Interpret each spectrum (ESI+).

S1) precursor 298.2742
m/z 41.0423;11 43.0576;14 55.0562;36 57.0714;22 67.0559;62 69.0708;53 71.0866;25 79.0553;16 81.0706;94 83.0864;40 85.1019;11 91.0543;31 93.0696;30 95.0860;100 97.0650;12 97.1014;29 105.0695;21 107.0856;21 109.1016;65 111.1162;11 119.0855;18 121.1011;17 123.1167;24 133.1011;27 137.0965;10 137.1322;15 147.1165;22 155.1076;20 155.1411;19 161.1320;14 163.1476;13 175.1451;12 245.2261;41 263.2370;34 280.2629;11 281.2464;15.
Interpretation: Composition C18H36NO2+; not identified further. Observed at 451 s.
Annotated peaks: 281.2464: C18H33O2+ (loss of NH3) | 280.2629: C18H34NO+ (loss of H2O) | 263.2370: C18H31O+ (loss of H2O + NH3) | 245.2261: C18H29+ (loss of 2 H2O + NH3) | 163.1476: C12H19+ | 161.1320: C12H17+ | 155.1076: C9H15O2+ | 147.1165: C11H15+ | 137.1322: C10H17+ | 137.0965: C9H13O+ | 133.1011: C10H13+ | 123.1167: C9H15+ | 121.1011: C9H13+ | 119.0855: C9H11+ | 111.1162: C8H15+ | 109.1016: C8H13+ | 107.0856: C8H11+ | 105.0695: C8H9+ | 97.1014: C7H13+ | 97.0650: C6H9O+ | 95.0860: C7H11+ | 93.0696: C7H9+ | 91.0543: C7H7+ | 85.1019: C6H13+ | 83.0864: C6H11+ | 81.0706: C6H9+ | 79.0553: C6H7+ | 71.0866: C5H11+ | 69.0708: C5H9+ | 67.0559: C5H7+ | 57.0714: C4H9+

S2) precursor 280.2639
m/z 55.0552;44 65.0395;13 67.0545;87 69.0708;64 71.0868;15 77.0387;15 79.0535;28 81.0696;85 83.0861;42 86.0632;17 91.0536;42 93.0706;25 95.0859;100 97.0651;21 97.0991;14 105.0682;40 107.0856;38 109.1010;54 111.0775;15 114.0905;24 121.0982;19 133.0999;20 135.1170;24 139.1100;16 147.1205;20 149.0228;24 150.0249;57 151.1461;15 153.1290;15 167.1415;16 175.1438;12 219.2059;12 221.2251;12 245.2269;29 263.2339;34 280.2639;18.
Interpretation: Composition C18H34NO+; not identified further. Observed at 442 s.
Annotated peaks: 280.2639: precursor | 245.2269: C18H29+ (loss of H2O + NH3) | 221.2251: C16H29+ (loss of C2H5NO) | 153.1290: C10H17O+ | 135.1170: C10H15+ | 133.0999: C10H13+ | 114.0905: C6H12NO+ | 109.1010: C8H13+ | 107.0856: C8H11+ | 97.0651: C6H9O+ | 95.0859: C7H11+ | 93.0706: C7H9+ | 91.0536: C7H7+ | 83.0861: C6H11+ | 81.0696: C6H9+ | 79.0535: C6H7+ | 77.0387: C6H5+ | 71.0868: C5H11+ | 69.0708: C5H9+ | 67.0545: C5H7+ | 65.0395: C5H5+ | 55.0552: C4H7+

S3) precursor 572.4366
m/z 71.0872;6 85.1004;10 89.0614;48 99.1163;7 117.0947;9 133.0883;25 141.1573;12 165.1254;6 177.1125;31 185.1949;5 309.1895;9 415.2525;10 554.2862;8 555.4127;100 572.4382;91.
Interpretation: Composition C28H62NO10+; not identified further. Observed at 429 s.
Annotated peaks: 572.4382: precursor | 555.4127: C28H59O10+ (loss of NH3) | 415.2525: C18H39O10+ | 309.1895: C14H29O7+ | 177.1125: C8H17O4+ | 99.1163: C7H15+ | 89.0614: C4H9O2+ | 85.1004: C6H13+ | 71.0872: C5H11+

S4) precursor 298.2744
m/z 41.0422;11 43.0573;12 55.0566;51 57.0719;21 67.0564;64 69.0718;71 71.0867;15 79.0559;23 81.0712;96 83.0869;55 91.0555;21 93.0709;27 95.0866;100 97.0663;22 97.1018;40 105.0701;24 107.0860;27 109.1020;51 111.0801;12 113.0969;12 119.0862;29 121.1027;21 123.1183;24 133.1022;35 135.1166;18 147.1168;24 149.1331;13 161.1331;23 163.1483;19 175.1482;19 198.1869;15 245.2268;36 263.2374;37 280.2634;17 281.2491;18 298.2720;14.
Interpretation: Composition C18H36NO2+; not identified further. Observed at 442 s.
Annotated peaks: 298.2720: precursor | 281.2491: C18H33O2+ (loss of NH3) | 280.2634: C18H34NO+ (loss of H2O) | 263.2374: C18H31O+ (loss of H2O + NH3) | 245.2268: C18H29+ (loss of 2 H2O + NH3) | 198.1869: C12H24NO+ | 163.1483: C12H19+ | 161.1331: C12H17+ | 149.1331: C11H17+ | 147.1168: C11H15+ | 135.1166: C10H15+ | 133.1022: C10H13+ | 123.1183: C9H15+ | 121.1027: C9H13+ | 119.0862: C9H11+ | 113.0969: C7H13O+ | 111.0801: C7H11O+ | 109.1020: C8H13+ | 107.0860: C8H11+ | 105.0701: C8H9+ | 97.1018: C7H13+ | 97.0663: C6H9O+ | 95.0866: C7H11+ | 93.0709: C7H9+ | 91.0555: C7H7+ | 83.0869: C6H11+ | 81.0712: C6H9+ | 79.0559: C6H7+ | 71.0867: C5H11+

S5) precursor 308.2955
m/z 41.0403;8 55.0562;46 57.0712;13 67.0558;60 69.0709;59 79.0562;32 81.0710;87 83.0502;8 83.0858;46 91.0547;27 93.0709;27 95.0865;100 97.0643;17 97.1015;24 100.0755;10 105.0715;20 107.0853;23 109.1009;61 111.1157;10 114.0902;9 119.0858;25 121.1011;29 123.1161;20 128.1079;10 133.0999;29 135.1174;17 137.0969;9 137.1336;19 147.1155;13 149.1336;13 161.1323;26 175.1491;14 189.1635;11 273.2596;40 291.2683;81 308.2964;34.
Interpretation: Composition C20H38NO+; not identified further. Observed at 444 s.
Annotated peaks: 308.2964: precursor | 291.2683: C20H35O+ (loss of NH3) | 273.2596: C20H33+ (loss of H2O + NH3) | 161.1323: C12H17+ | 149.1336: C11H17+ | 147.1155: C11H15+ | 137.1336: C10H17+ | 137.0969: C9H13O+ | 135.1174: C10H15+ | 133.0999: C10H13+ | 128.1079: C7H14NO+ | 123.1161: C9H15+ | 121.1011: C9H13+ | 119.0858: C9H11+ | 114.0902: C6H12NO+ | 111.1157: C8H15+ | 109.1009: C8H13+ | 107.0853: C8H11+ | 105.0715: C8H9+ | 100.0755: C5H10NO+ | 97.1015: C7H13+ | 97.0643: C6H9O+ | 95.0865: C7H11+ | 93.0709: C7H9+ | 91.0547: C7H7+ | 83.0858: C6H11+ | 83.0502: C5H7O+ | 81.0710: C6H9+ | 69.0709: C5H9+ | 67.0558: C5H7+ | 57.0712: C4H9+ | 41.0403: C3H5+

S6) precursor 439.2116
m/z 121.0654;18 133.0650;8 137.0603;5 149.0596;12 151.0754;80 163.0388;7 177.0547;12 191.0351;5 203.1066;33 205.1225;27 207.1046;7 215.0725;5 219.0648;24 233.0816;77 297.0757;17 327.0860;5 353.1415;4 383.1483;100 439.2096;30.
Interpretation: Ion C26H31O6+, likely [M+H]+ of C26H30O6; structure open. Observed at 445 s.
Annotated peaks: 439.2096: precursor | 383.1483: C22H23O6+ (loss of C4H8) | 353.1415: C21H21O5+ (loss of C5H10O) | 327.0860: C18H15O6+ | 297.0757: C17H13O5+ | 233.0816: C13H13O4+ | 219.0648: C12H11O4+ | 215.0725: C13H11O3+ | 205.1225: C13H17O2+ | 203.1066: C13H15O2+ | 191.0351: C10H7O4+ | 177.0547: C10H9O3+ | 163.0388: C9H7O3+ | 151.0754: C9H11O2+ | 149.0596: C9H9O2+ | 137.0603: C8H9O2+ | 133.0650: C9H9O+ | 121.0654: C8H9O+

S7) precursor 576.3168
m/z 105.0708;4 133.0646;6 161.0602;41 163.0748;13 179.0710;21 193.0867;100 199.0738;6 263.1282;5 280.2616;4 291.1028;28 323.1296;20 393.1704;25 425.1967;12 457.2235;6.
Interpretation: Ion C31H46NO9+, likely [M+NH4]+ of C31H42O9; structure open. Observed at 426 s.
Annotated peaks: 457.2235: C26H33O7+ | 291.1028: C19H15O3+ | 280.2616: C18H34NO+ | 263.1282: C15H19O4+ | 199.0738: C13H11O2+ | 193.0867: C11H13O3+ | 179.0710: C10H11O3+ | 163.0748: C10H11O2+ | 161.0602: C10H9O2+ | 133.0646: C9H9O+ | 105.0708: C8H9+
Candidates for C31H42O9 [M+NH4]+, with the chance of each: COc1cc(C(OC)C(COC(=O)CC(C)C)Oc2ccc(C=CCOC(=O)CC(C)C)cc2OC)ccc1O 0.13 | none of these 0.87

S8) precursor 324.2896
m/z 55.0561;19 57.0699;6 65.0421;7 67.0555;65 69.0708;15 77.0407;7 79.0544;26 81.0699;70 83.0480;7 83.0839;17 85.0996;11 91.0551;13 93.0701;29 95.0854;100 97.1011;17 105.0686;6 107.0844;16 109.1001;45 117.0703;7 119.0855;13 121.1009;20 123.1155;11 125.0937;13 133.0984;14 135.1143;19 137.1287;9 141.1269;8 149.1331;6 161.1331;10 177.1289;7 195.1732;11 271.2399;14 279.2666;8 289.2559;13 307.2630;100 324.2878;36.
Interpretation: Composition C20H38NO2+; not identified further. Observed at 452 s.
Annotated peaks: 324.2878: precursor | 307.2630: C20H35O2+ (loss of NH3) | 289.2559: C20H33O+ (loss of H2O + NH3) | 279.2666: C19H35O+ (loss of CH3NO) | 271.2399: C20H31+ (loss of 2 H2O + NH3) | 195.1732: C13H23O+ | 177.1289: C12H17O+ | 161.1331: C12H17+ | 149.1331: C11H17+ | 141.1269: C9H17O+ | 123.1155: C9H15+ | 121.1009: C9H13+ | 119.0855: C9H11+ | 117.0703: C9H9+ | 109.1001: C8H13+ | 107.0844: C8H11+ | 105.0686: C8H9+ | 97.1011: C7H13+ | 95.0854: C7H11+ | 93.0701: C7H9+ | 91.0551: C7H7+ | 83.0480: C5H7O+ | 81.0699: C6H9+ | 79.0544: C6H7+ | 69.0708: C5H9+ | 67.0555: C5H7+ | 57.0699: C4H9+

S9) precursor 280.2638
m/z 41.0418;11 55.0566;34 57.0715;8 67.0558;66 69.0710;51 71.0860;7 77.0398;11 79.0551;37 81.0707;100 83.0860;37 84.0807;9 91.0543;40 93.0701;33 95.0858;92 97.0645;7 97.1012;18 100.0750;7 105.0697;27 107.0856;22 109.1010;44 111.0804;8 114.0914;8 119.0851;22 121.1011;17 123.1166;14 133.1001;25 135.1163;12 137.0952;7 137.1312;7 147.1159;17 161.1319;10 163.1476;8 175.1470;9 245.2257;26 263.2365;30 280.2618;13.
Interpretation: Composition C18H34NO+; not identified further. Observed at 426 s.
Annotated peaks: 280.2618: precursor | 263.2365: C18H31O+ (loss of NH3) | 245.2257: C18H29+ (loss of H2O + NH3) | 163.1476: C12H19+ | 147.1159: C11H15+ | 137.1312: C10H17+ | 137.0952: C9H13O+ | 135.1163: C10H15+ | 133.1001: C10H13+ | 123.1166: C9H15+ | 121.1011: C9H13+ | 119.0851: C9H11+ | 114.0914: C6H12NO+ | 111.0804: C7H11O+ | 109.1010: C8H13+ | 107.0856: C8H11+ | 105.0697: C8H9+ | 100.0750: C5H10NO+ | 97.1012: C7H13+ | 97.0645: C6H9O+ | 95.0858: C7H11+ | 93.0701: C7H9+ | 91.0543: C7H7+ | 84.0807: C5H10N+ | 83.0860: C6H11+ | 81.0707: C6H9+ | 79.0551: C6H7+ | 77.0398: C6H5+ | 71.0860: C5H11+ | 69.0710: C5H9+ | 67.0558: C5H7+ | 57.0715: C4H9+

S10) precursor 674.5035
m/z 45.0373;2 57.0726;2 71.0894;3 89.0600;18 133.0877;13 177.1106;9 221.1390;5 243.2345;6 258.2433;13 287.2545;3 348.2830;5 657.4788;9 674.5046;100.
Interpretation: Composition C33H72NO12+; not identified further. Class: Organooxygen compounds. Observed at 451 s.
Annotated peaks: 674.5046: precursor | 657.4788: C33H69O12+ (loss of NH3) | 258.2433: C15H32NO2+ | 243.2345: C15H31O2+ | 221.1390: C10H21O5+ | 177.1106: C8H17O4+ | 133.0877: C6H13O3+ | 89.0600: C4H9O2+

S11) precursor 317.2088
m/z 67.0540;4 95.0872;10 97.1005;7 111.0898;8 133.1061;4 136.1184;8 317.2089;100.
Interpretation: Composition C18H30NaO3+; not identified further. Another ion of the same compound would help confirm this. Observed at 439 s.
Annotated peaks: 317.2089: precursor | 97.1005: C7H13+ | 95.0872: C7H11+ | 67.0540: C5H7+

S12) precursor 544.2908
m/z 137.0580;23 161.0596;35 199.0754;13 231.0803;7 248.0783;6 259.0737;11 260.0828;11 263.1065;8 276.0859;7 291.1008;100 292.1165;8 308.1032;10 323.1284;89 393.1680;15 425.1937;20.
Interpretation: Ion C30H42NO8+, likely [M+NH4]+ of C30H38O8; structure open. Observed at 424 s.
Annotated peaks: 425.1937: C25H29O6+ | 323.1284: C20H19O4+ | 292.1165: C15H18NO5+ | 291.1008: C19H15O3+ | 276.0859: C14H14NO5+ | 263.1065: C18H15O2+ | 259.0737: C18H11O2+ | 248.0783: C9H14NO7+ | 231.0803: C17H11O+ | 199.0754: C13H11O2+ | 161.0596: C10H9O2+
Candidates for C30H38O8 [M+NH4]+, with the chance of each: COc1cc(C2Oc3c(OC)cc(C=CCOC(=O)CC(C)C)cc3C2COC(=O)CC(C)C)ccc1O 0.49 | none of these 0.51

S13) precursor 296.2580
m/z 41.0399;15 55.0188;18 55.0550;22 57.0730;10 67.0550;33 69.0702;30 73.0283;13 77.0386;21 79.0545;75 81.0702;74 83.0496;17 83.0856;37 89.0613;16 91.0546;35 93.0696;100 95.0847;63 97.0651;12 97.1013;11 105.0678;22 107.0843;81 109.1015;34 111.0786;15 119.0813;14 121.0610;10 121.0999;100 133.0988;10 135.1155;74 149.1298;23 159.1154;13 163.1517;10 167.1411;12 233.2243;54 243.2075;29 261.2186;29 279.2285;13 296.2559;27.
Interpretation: Composition C18H34NO2+; not identified further. Observed at 449 s.
Annotated peaks: 296.2559: precursor | 159.1154: C12H15+ | 135.1155: C10H15+ | 121.0999: C9H13+ | 109.1015: C8H13+ | 107.0843: C8H11+ | 97.1013: C7H13+ | 97.0651: C6H9O+ | 95.0847: C7H11+ | 93.0696: C7H9+ | 91.0546: C7H7+ | 83.0856: C6H11+ | 83.0496: C5H7O+ | 81.0702: C6H9+ | 79.0545: C6H7+ | 77.0386: C6H5+ | 73.0283: C3H5O2+ | 69.0702: C5H9+ | 67.0550: C5H7+ | 55.0550: C4H7+ | 55.0188: C3H3O+ | 41.0399: C3H5+

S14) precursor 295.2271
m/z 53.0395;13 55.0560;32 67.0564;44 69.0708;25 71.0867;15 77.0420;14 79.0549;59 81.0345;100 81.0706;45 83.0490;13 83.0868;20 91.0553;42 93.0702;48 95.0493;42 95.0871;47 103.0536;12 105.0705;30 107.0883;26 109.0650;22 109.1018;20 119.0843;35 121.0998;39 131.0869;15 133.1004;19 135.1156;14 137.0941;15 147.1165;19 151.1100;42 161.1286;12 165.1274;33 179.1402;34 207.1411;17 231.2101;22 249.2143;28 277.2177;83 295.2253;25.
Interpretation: Composition C18H31O3+; not identified further. Observed at 439 s.
Annotated peaks: 295.2253: precursor | 277.2177: C18H29O2+ (loss of H2O) | 231.2101: C17H27+ (loss of CH2O2 + H2O) | 165.1274: C11H17O+ | 147.1165: C11H15+ | 135.1156: C10H15+ | 133.1004: C10H13+ | 131.0869: C10H11+ | 121.0998: C9H13+ | 119.0843: C9H11+ | 109.1018: C8H13+ | 109.0650: C7H9O+ | 105.0705: C8H9+ | 103.0536: C8H7+ | 95.0871: C7H11+ | 95.0493: C6H7O+ | 93.0702: C7H9+ | 91.0553: C7H7+ | 83.0868: C6H11+ | 83.0490: C5H7O+ | 81.0706: C6H9+ | 81.0345: C5H5O+ | 79.0549: C6H7+ | 71.0867: C5H11+ | 69.0708: C5H9+ | 53.0395: C4H5+

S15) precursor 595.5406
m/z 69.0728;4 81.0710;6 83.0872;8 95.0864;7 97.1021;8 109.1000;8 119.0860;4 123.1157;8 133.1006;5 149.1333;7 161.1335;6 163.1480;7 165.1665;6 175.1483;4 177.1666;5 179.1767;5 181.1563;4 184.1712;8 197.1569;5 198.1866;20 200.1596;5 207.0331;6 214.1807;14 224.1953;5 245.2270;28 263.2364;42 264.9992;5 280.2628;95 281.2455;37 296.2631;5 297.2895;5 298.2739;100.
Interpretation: Composition C36H71N2O4+; not identified further. Observed at 442 s.
Annotated peaks: 298.2739: C18H36NO2+ | 297.2895: C18H37N2O+ | 281.2455: C18H33O2+ | 280.2628: C18H34NO+ | 263.2364: C18H31O+ | 245.2270: C18H29+ | 214.1807: C12H24NO2+ | 198.1866: C12H24NO+ | 184.1712: C11H22NO+ | 175.1483: C13H19+ | 163.1480: C12H19+ | 161.1335: C12H17+ | 149.1333: C11H17+ | 133.1006: C10H13+ | 123.1157: C9H15+ | 119.0860: C9H11+ | 109.1000: C8H13+ | 97.1021: C7H13+ | 95.0864: C7H11+ | 83.0872: C6H11+ | 81.0710: C6H9+

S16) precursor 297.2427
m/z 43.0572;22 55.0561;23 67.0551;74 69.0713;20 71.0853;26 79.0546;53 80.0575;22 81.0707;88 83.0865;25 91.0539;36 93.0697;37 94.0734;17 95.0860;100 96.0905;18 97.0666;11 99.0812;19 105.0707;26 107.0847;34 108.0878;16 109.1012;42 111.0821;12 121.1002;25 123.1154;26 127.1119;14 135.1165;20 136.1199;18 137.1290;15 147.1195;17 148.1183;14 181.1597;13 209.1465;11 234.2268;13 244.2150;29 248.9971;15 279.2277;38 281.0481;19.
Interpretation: Composition C18H33O3+; not identified further. Observed at 447 s.
Annotated peaks: 181.1597: C12H21O+ | 135.1165: C10H15+ | 127.1119: C8H15O+ | 123.1154: C9H15+ | 121.1002: C9H13+ | 111.0821: C7H11O+ | 109.1012: C8H13+ | 107.0847: C8H11+ | 105.0707: C8H9+ | 99.0812: C6H11O+ | 95.0860: C7H11+ | 93.0697: C7H9+ | 91.0539: C7H7+ | 83.0865: C6H11+ | 81.0707: C6H9+ | 79.0546: C6H7+ | 71.0853: C5H11+ | 69.0713: C5H9+ | 67.0551: C5H7+

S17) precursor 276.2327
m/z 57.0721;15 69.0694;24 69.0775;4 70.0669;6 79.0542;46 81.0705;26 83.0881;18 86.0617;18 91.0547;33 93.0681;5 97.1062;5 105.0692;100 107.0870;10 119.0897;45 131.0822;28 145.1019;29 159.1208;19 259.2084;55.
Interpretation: Ion C18H30NO+, likely [M+H]+ of C18H29NO; structure open. Observed at 451 s.
Annotated peaks: 259.2084: C18H27O+ (loss of NH3) | 145.1019: C11H13+ | 107.0870: C8H11+ | 105.0692: C8H9+ | 91.0547: C7H7+ | 86.0617: C4H8NO+ | 81.0705: C6H9+ | 79.0542: C6H7+ | 69.0694: C5H9+
Candidates for C18H29NO [M+H]+, with the chance of each: Cc1ccc(CCCCCCCCCCC(N)=O)cc1 (in silico) 0.21 | none of these 0.79

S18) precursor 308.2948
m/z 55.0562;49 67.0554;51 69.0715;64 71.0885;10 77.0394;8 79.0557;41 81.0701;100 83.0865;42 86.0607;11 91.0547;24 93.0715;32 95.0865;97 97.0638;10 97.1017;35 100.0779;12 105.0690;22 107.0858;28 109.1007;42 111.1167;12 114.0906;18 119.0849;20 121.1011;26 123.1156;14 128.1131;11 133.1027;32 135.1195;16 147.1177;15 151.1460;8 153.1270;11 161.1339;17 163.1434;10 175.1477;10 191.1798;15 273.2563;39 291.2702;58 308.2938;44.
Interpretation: Composition C20H38NO+; not identified further. Observed at 442 s.
Annotated peaks: 308.2938: precursor | 291.2702: C20H35O+ (loss of NH3) | 273.2563: C20H33+ (loss of H2O + NH3) | 191.1798: C14H23+ | 161.1339: C12H17+ | 153.1270: C10H17O+ | 147.1177: C11H15+ | 133.1027: C10H13+ | 123.1156: C9H15+ | 121.1011: C9H13+ | 119.0849: C9H11+ | 114.0906: C6H12NO+ | 111.1167: C8H15+ | 109.1007: C8H13+ | 107.0858: C8H11+ | 105.0690: C8H9+ | 97.1017: C7H13+ | 97.0638: C6H9O+ | 95.0865: C7H11+ | 93.0715: C7H9+ | 91.0547: C7H7+ | 86.0607: C4H8NO+ | 83.0865: C6H11+ | 81.0701: C6H9+ | 79.0557: C6H7+ | 77.0394: C6H5+ | 69.0715: C5H9+ | 67.0554: C5H7+

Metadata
Source given for the study: unidentified soil organisms
Mass spectrometer: TripleTOF 5600
Sample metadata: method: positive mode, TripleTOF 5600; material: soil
Project: Nitrogen deposition soil samples
Keywords: untargeted soil metabolomics
